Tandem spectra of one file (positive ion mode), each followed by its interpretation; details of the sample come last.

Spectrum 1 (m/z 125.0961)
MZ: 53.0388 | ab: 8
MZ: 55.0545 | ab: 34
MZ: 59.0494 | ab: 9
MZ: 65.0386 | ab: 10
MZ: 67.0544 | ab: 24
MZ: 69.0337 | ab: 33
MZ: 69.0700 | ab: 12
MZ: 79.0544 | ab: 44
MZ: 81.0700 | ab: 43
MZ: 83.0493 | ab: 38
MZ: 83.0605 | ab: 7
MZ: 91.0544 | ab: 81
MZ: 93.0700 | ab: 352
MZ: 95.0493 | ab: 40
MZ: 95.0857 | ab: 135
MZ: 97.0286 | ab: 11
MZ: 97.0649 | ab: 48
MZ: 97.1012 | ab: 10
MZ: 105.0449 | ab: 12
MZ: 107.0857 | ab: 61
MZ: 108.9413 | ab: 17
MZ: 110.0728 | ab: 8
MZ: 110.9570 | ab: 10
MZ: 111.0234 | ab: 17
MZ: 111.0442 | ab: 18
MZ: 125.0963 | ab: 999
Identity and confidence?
Composition C8H13O+; not identified further. RT = 17.1 min.
Fragment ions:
m/z 55.0545 C4H7+
m/z 67.0544 C5H7+
m/z 69.0337 C4H5O+
m/z 79.0544 C6H7+
m/z 81.0700 C6H9+
m/z 83.0493 C5H7O+
m/z 91.0544 C7H7+
m/z 93.0700 C7H9+
m/z 95.0493 C6H7O+
m/z 95.0857 C7H11+
m/z 97.0649 C6H9O+
m/z 107.0857 C8H11+
m/z 125.0963 precursor

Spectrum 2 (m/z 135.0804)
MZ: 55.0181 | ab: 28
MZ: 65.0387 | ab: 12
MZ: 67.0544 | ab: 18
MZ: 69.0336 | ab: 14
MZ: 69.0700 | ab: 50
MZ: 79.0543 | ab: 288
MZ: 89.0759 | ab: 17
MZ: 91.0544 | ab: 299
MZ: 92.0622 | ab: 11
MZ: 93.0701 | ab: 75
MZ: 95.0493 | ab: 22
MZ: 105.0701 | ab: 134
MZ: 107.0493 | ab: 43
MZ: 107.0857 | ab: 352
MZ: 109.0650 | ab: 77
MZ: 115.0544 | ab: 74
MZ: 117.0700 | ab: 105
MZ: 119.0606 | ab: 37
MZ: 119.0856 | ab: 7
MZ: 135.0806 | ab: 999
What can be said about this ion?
Composition C9H11O+; not identified further. RT = 17.2 min.
Fragment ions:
m/z 55.0181 C3H3O+
m/z 67.0544 C5H7+
m/z 69.0336 C4H5O+
m/z 69.0700 C5H9+
m/z 79.0543 C6H7+
m/z 91.0544 C7H7+
m/z 93.0701 C7H9+
m/z 95.0493 C6H7O+
m/z 105.0701 C8H9+
m/z 107.0493 C7H7O+
m/z 107.0857 C8H11+
m/z 109.0650 C7H9O+
m/z 117.0700 C9H9+
m/z 135.0806 precursor

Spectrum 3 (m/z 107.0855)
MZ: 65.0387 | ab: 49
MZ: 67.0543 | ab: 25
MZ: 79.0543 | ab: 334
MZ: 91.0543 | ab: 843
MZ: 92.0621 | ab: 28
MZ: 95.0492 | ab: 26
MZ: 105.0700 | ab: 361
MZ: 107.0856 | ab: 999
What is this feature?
Composition C8H11+; not identified further. RT = 17.2 min.
Fragment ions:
m/z 65.0387 C5H5+
m/z 79.0543 C6H7+
m/z 91.0543 C7H7+
m/z 107.0856 precursor

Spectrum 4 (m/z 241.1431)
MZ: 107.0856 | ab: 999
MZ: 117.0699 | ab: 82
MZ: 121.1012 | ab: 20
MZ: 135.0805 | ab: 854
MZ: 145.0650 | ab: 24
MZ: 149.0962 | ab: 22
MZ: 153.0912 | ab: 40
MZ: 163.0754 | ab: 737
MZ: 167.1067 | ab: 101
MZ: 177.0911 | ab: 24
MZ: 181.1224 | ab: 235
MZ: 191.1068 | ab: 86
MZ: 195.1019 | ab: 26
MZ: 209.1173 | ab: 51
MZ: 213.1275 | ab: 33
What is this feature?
Ion C13H21O4+, likely [M+H]+ of C13H20O4; structure open. RT = 17.2 min.
Fragment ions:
m/z 107.0856 C8H11+
m/z 117.0699 C9H9+
m/z 135.0805 C9H11O+
m/z 153.0912 C9H13O2+
m/z 163.0754 C10H11O2+
m/z 167.1067 C10H15O2+
m/z 181.1224 C11H17O2+
m/z 191.1068 C12H15O2+
m/z 209.1173 C12H17O3+

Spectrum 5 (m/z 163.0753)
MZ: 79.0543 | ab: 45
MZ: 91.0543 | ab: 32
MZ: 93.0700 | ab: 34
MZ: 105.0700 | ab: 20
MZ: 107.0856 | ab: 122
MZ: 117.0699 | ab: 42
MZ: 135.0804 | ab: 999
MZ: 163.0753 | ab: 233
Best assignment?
Composition C10H11O2+; not identified further. RT = 17.2 min.
Fragment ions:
m/z 79.0543 C6H7+
m/z 107.0856 C8H11+
m/z 117.0699 C9H9+
m/z 135.0804 C9H11O+
m/z 163.0753 precursor

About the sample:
Mass spectrometer: Q Exactive HF
Setting: river, Luxembourg monitoring
Material: river surface water
Method: LC-HRMS Q Exactive HF, positive mode
Extract: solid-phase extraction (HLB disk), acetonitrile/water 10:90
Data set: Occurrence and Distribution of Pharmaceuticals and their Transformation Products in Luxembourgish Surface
